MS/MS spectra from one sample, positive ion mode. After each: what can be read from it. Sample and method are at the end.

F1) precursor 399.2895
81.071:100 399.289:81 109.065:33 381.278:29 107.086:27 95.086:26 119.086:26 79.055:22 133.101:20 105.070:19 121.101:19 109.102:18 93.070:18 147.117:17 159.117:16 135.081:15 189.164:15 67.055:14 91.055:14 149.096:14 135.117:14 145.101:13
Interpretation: Ion formula C26H39O3+; adduct and structure open. (p = 0.99). CE 27.5.
Annotated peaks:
67.055: C5H7+
79.055: C6H7+
81.071: C6H9+
91.055: C7H7+
93.070: C7H9+
95.086: C7H11+
105.070: C8H9+
107.086: C8H11+
109.065: C7H9O+
109.102: C8H13+
119.086: C9H11+
121.101: C9H13+
133.101: C10H13+
135.081: C9H11O+
135.117: C10H15+
145.101: C11H13+
147.117: C11H15+
149.096: C10H13O+
159.117: C12H15+
189.164: C14H21+
381.278: C26H37O2+ (H2O lost)
399.289: C26H39O3+ precursor

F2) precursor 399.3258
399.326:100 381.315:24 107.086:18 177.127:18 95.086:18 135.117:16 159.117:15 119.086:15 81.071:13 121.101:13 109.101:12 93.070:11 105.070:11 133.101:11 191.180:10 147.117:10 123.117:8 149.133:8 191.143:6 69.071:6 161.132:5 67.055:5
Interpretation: Ion formula C27H43O2+; adduct and structure open. (p = 1.00). CE 27.5.
Annotated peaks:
67.055: C5H7+
69.071: C5H9+
81.071: C6H9+
93.070: C7H9+
95.086: C7H11+
105.070: C8H9+
107.086: C8H11+
109.101: C8H13+
119.086: C9H11+
121.101: C9H13+
123.117: C9H15+
133.101: C10H13+
135.117: C10H15+
147.117: C11H15+
149.133: C11H17+
159.117: C12H15+
161.132: C12H17+
177.127: C12H17O+
191.143: C13H19O+
191.180: C14H23+
381.315: C27H41O+ (H2O lost)
399.326: C27H43O2+ precursor

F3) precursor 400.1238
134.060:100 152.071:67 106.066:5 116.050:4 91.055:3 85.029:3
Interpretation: Ion formula C17H22NO10+; adduct and structure open. (p = 0.98). CE 27.5.
Annotated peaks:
106.066: C7H8N+
134.060: C8H8NO+
152.071: C8H10NO2+

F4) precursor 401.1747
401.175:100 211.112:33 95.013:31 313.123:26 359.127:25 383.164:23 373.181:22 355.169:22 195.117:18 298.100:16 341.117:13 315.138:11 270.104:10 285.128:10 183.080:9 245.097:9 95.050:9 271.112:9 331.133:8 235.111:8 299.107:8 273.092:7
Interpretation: Ion formula probably C26H25O4+. (p = 0.83). CE 27.5.
Annotated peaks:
95.013: C5H3O2+
95.050: C6H7O+
183.080: C13H11O+
195.117: C15H15+
211.112: C15H15O+
235.111: C17H15O+
245.097: C18H13O+
270.104: C20H14O+•
271.112: C20H15O+
273.092: C19H13O2+
285.128: C21H17O+
298.100: C21H14O2+•
299.107: C21H15O2+
313.123: C22H17O2+ (C4H8O2 lost)
315.138: C22H19O2+ (C4H6O2 lost)
331.133: C22H19O3+ (C4H6O lost)
341.117: C23H17O3+ (C3H8O lost)
355.169: C25H23O2+ (CH2O2 lost)
359.127: C23H19O4+ (C3H6 lost)
373.181: C25H25O3+ (CO lost)
383.164: C26H23O3+ (H2O lost)
401.175: C26H25O4+ precursor

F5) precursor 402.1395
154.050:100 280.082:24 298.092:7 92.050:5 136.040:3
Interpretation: Ion formula probably C17H24NO10+. (p = 0.80). CE 27.5.
Annotated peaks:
92.050: C6H6N+
154.050: C7H8NO3+
280.082: C13H14NO6+
298.092: C13H16NO7+

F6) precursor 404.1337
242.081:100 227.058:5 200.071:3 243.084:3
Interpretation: Ion C20H22NO8+, likely [M+H]+ of C20H21NO8; structure open. Class: Quinolines and derivatives. (p = 0.98). CE 27.5.
Candidates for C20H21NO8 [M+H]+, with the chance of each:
0.15 Cn1c2ccccc2c(=O)c2c(O)cc(OC3OC(CO)C(O)C(O)C3O)cc21 (in silico)
0.08 CC1OC2=CC(=O)C=CC2=Nc2ccc(OC3OC(CO)C(O)C(O)C3O)cc21
0.77 other
Annotated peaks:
242.081: C14H12NO3+

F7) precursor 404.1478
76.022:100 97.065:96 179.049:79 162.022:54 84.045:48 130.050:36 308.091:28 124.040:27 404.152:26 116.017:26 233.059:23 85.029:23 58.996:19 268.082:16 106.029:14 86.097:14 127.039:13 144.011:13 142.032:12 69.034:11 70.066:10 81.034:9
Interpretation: Ion C16H26N3O7S+, likely [M+H]+ of C16H25N3O7S; structure open. Class: Carboxylic acids and derivatives. (p = 0.91). CE 27.5.
Annotated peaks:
58.996: C2H3S+
69.034: C4H5O+
70.066: C4H8N+
76.022: C2H6NS+
81.034: C5H5O+
84.045: C4H6NO+
85.029: C4H5O2+
86.097: C5H12N+
97.065: C6H9O+
106.029: C6H4NO+
116.017: C4H6NOS+
124.040: C6H6NO2+
127.039: C6H7O3+
130.050: C5H8NO3+
142.032: C6H8NOS+
144.011: C5H6NO2S+
162.022: C5H8NO3S+
233.059: C8H13N2O4S+
268.082: C12H14NO6+
308.091: C10H18N3O6S+ (C6H8O lost)
404.152: C16H26N3O7S+ precursor

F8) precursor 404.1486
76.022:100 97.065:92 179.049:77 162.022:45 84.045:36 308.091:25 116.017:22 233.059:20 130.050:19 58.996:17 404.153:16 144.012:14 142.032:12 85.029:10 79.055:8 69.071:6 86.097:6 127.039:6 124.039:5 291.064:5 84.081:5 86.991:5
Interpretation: Ion C16H26N3O7S+, likely [M+H]+ of C16H25N3O7S; structure open. Class: Carboxylic acids and derivatives. (p = 0.93). CE 27.5.
Annotated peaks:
58.996: C2H3S+
69.071: C5H9+
76.022: C2H6NS+
79.055: C6H7+
84.045: C4H6NO+
84.081: C5H10N+
85.029: C4H5O2+
86.097: C5H12N+
86.991: C3H3OS+
97.065: C6H9O+
116.017: C4H6NOS+
124.039: C6H6NO2+
127.039: C6H7O3+
130.050: C5H8NO3+
142.032: C6H8NOS+
144.012: C5H6NO2S+
162.022: C5H8NO3S+
233.059: C8H13N2O4S+
308.091: C10H18N3O6S+ (C6H8O lost)
404.153: C16H26N3O7S+ precursor

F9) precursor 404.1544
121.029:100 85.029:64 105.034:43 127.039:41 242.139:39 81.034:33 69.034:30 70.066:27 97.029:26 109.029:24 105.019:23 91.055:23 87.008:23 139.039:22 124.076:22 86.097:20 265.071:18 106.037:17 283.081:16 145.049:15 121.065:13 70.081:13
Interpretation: Ion formula C17H26NO10+; adduct and structure open. (p = 0.91). CE 27.5.
Annotated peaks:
69.034: C4H5O+
81.034: C5H5O+
85.029: C4H5O2+
87.008: C3H3O3+
91.055: C7H7+
97.029: C5H5O2+
105.019: C3H5O4+
105.034: C7H5O+
109.029: C6H5O2+
121.029: C7H5O2+
121.065: C8H9O+
127.039: C6H7O3+
139.039: C7H7O3+
145.049: C6H9O4+
242.139: C12H20NO4+
283.081: C13H15O7+

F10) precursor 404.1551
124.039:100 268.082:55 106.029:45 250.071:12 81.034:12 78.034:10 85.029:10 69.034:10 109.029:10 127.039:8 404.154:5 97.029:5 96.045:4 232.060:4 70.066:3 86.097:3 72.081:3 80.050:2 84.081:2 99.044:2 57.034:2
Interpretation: Ion C17H26NO10+, likely [M+H]+ of C17H25NO10; structure open. (p = 0.96). CE 27.5.
Annotated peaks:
69.034: C4H5O+
78.034: C5H4N+
81.034: C5H5O+
85.029: C4H5O2+
96.045: C5H6NO+
97.029: C5H5O2+
106.029: C6H4NO+
109.029: C6H5O2+
124.039: C6H6NO2+
127.039: C6H7O3+
268.082: C12H14NO6+
404.154: C17H26NO10+ precursor

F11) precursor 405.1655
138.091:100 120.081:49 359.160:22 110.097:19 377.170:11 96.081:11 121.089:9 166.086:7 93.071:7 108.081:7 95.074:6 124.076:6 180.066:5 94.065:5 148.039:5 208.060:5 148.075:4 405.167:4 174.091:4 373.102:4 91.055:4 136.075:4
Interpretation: Ion C20H25N2O7+; neutral C20H24N2O7, RDBE 10; structure open. CE 27.5.
Annotated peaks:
93.071: C7H9+
94.065: C6H8N+
96.081: C6H10N+
108.081: C7H10N+
110.097: C7H12N+
120.081: C8H10N+
124.076: C7H10NO+
138.091: C8H12NO+
148.039: C8H6NO2+
148.075: C9H10NO+
166.086: C9H12NO2+
180.066: C9H10NO3+
208.060: C10H10NO4+
359.160: C19H23N2O5+ (CH2O2 lost)
405.167: C20H25N2O7+ precursor

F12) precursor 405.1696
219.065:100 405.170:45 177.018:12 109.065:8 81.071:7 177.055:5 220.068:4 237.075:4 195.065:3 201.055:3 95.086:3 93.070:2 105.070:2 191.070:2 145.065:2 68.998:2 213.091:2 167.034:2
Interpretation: Ion C25H25O5+, likely [M+H]+ of C25H24O5; structure open. (p = 0.92). CE 27.5.
Candidates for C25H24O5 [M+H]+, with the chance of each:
0.25 CC1(C)C=Cc2cc(C3CC(=O)c4c(O)cc5c(c4O3)C=CC(C)(C)O5)ccc2O1
0.08 CC1(C)C=Cc2cc(C3CC(=O)c4c(cc5c(c4O)C=CC(C)(C)O5)O3)ccc2O1 (in silico)
0.67 other
Annotated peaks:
81.071: C6H9+
109.065: C7H9O+
177.018: C9H5O4+
177.055: C10H9O3+
219.065: C12H11O4+
405.170: C25H25O5+ precursor

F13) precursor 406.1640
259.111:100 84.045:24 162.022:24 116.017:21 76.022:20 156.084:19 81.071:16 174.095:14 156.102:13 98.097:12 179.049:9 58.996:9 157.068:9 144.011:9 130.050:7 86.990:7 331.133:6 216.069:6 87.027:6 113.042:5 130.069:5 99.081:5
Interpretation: Ion C16H28N3O7S+, likely [M+H]+ of C16H27N3O7S; structure open. Class: Carboxylic acids and derivatives. (p = 0.93). CE 27.5.
Candidates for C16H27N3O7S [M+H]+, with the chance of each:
0.30 CCCC(CC=O)SCC(NC(=O)CCC(N)C(=O)O)C(=O)NCC(=O)O
0.70 other
Annotated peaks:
58.996: C2H3S+
76.022: C2H6NS+
81.071: C6H9+
84.045: C4H6NO+
86.990: C3H3OS+
87.027: C4H7S+
98.097: C6H12N+
99.081: C6H11O+
113.042: C6H9S+
116.017: C4H6NOS+
130.050: C5H8NO3+
130.069: C6H12NS+
144.011: C5H6NO2S+
156.084: C8H14NS+
156.102: C8H14NO2+
157.068: C8H13OS+
162.022: C5H8NO3S+
174.095: C8H16NOS+
216.069: C9H14NO3S+
259.111: C11H19N2O3S+
331.133: C14H23N2O5S+ (C2H5NO2 lost)

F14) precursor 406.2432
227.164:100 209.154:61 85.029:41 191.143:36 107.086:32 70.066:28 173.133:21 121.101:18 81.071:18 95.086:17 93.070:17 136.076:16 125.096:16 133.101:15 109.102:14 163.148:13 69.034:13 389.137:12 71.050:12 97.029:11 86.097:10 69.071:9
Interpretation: Ion formula C19H36NO8+; adduct and structure open. (p = 1.00). CE 27.5.
Annotated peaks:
69.034: C4H5O+
69.071: C5H9+
71.050: C4H7O+
81.071: C6H9+
85.029: C4H5O2+
93.070: C7H9+
95.086: C7H11+
97.029: C5H5O2+
107.086: C8H11+
109.102: C8H13+
121.101: C9H13+
125.096: C8H13O+
133.101: C10H13+
163.148: C12H19+
173.133: C13H17+
191.143: C13H19O+
209.154: C13H21O2+
227.164: C13H23O3+

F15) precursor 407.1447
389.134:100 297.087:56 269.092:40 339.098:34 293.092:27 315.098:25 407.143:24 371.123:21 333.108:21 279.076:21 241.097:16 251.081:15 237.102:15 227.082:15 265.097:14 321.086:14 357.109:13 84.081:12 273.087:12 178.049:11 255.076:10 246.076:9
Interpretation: Ion C19H23N2O8+, likely [M+H]+ of C19H22N2O8; structure open. (p = 0.93). CE 27.5.
Annotated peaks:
84.081: C5H10N+
178.049: C9H8NO3+
227.082: C13H11N2O2+
237.102: C15H13N2O+
241.097: C14H13N2O2+
246.076: C13H12NO4+
255.076: C14H11N2O3+
265.097: C16H13N2O2+
269.092: C15H13N2O3+
273.087: C14H13N2O4+
279.076: C16H11N2O3+
293.092: C17H13N2O3+
297.087: C16H13N2O4+
315.098: C16H15N2O5+ (C3H8O3 lost)
333.108: C16H17N2O6+ (C3H6O2 lost)
339.098: C18H15N2O5+ (CH8O3 lost)
357.109: C18H17N2O6+ (CH6O2 lost)
371.123: C19H19N2O6+ (2 H2O lost)
389.134: C19H21N2O7+ (H2O lost)
407.143: C19H23N2O8+ precursor

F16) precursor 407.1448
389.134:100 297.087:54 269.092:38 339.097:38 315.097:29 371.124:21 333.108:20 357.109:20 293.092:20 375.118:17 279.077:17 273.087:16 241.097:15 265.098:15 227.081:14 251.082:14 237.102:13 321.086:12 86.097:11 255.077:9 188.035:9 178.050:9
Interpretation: Ion C19H23N2O8+, likely [M+H]+ of C19H22N2O8; structure open. (p = 0.93). CE 27.5.
Annotated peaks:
86.097: C5H12N+
178.050: C9H8NO3+
188.035: C10H6NO3+
227.081: C13H11N2O2+
237.102: C15H13N2O+
241.097: C14H13N2O2+
255.077: C14H11N2O3+
265.098: C16H13N2O2+
269.092: C15H13N2O3+
273.087: C14H13N2O4+
279.077: C16H11N2O3+
293.092: C17H13N2O3+
297.087: C16H13N2O4+
315.097: C16H15N2O5+ (C3H8O3 lost)
321.086: C18H13N2O4+ (CH10O4 lost)
333.108: C16H17N2O6+ (C3H6O2 lost)
339.097: C18H15N2O5+ (CH8O3 lost)
357.109: C18H17N2O6+ (CH6O2 lost)
371.124: C19H19N2O6+ (2 H2O lost)
375.118: C18H19N2O7+ (CH4O lost)
389.134: C19H21N2O7+ (H2O lost)

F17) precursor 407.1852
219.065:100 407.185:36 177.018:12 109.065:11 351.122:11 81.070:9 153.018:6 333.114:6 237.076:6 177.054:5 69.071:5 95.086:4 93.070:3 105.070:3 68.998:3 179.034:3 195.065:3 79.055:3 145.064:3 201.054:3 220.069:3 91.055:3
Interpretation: Ion C25H27O5+, likely [M+H]+ of C25H26O5; structure open. (p = 0.92). CE 27.5.
Candidates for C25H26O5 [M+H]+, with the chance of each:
0.08 CC(C)=CCc1cccc(C2CC(=O)c3c(O)cc4c(c3O2)C=CC(C)(C)O4)c1O
0.05 CC(C)=CCc1cc(C2CC(=O)c3c(O)cc4c(c3O2)C=CC(C)(C)O4)ccc1O
0.87 other
Annotated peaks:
69.071: C5H9+
81.070: C6H9+
109.065: C7H9O+
153.018: C7H5O4+
177.018: C9H5O4+
177.054: C10H9O3+
219.065: C12H11O4+
237.076: C12H13O5+
333.114: C21H17O4+ (C4H10O lost)
351.122: C21H19O5+ (C4H8 lost)
407.185: C25H27O5+ precursor

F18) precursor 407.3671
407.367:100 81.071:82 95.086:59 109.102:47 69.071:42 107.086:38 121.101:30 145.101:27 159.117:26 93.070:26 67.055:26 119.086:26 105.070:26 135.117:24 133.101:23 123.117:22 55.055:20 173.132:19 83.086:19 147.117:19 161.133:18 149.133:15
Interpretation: Ion formula C30H47+; adduct and structure open. (p = 0.97). CE 27.5.
Annotated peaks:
55.055: C4H7+
67.055: C5H7+
69.071: C5H9+
81.071: C6H9+
83.086: C6H11+
93.070: C7H9+
95.086: C7H11+
105.070: C8H9+
107.086: C8H11+
109.102: C8H13+
119.086: C9H11+
121.101: C9H13+
123.117: C9H15+
133.101: C10H13+
135.117: C10H15+
145.101: C11H13+
147.117: C11H15+
149.133: C11H17+
159.117: C12H15+
161.133: C12H17+
173.132: C13H17+
407.367: C30H47+ precursor

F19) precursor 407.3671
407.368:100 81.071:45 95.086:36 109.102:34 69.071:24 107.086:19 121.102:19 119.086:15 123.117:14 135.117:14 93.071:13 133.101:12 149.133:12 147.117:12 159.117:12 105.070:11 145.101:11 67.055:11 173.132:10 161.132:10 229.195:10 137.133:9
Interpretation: Ion formula C30H47+; adduct and structure open. (p = 0.97). CE 27.5.
Annotated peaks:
67.055: C5H7+
69.071: C5H9+
81.071: C6H9+
93.071: C7H9+
95.086: C7H11+
105.070: C8H9+
107.086: C8H11+
109.102: C8H13+
119.086: C9H11+
121.102: C9H13+
123.117: C9H15+
133.101: C10H13+
135.117: C10H15+
137.133: C10H17+
145.101: C11H13+
147.117: C11H15+
149.133: C11H17+
159.117: C12H15+
161.132: C12H17+
173.132: C13H17+
229.195: C17H25+
407.368: C30H47+ precursor

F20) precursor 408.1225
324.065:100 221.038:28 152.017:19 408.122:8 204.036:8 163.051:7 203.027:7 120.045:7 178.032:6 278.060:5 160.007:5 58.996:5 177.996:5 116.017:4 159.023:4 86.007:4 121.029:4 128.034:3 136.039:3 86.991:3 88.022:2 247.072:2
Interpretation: Ion C18H22N3O6S+, likely [M+H]+ of C18H21N3O6S; structure open. Class: Carboxylic acids and derivatives. (p = 0.95). CE 27.5.
Annotated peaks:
58.996: C2H3S+
86.007: C3H4NS+
116.017: C4H6NOS+
120.045: C7H6NO+
152.017: C7H6NOS+
160.007: C5H6NO3S+
163.051: C8H7N2O2+
178.032: C9H8NOS+
203.027: C10H7N2OS+
278.060: C12H12N3O3S+
324.065: C13H14N3O5S+ (C5H8O lost)
408.122: C18H22N3O6S+ precursor

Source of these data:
Source given for the study: Citrus trifoliata
Mass spectrometer: Q Exactive
Project: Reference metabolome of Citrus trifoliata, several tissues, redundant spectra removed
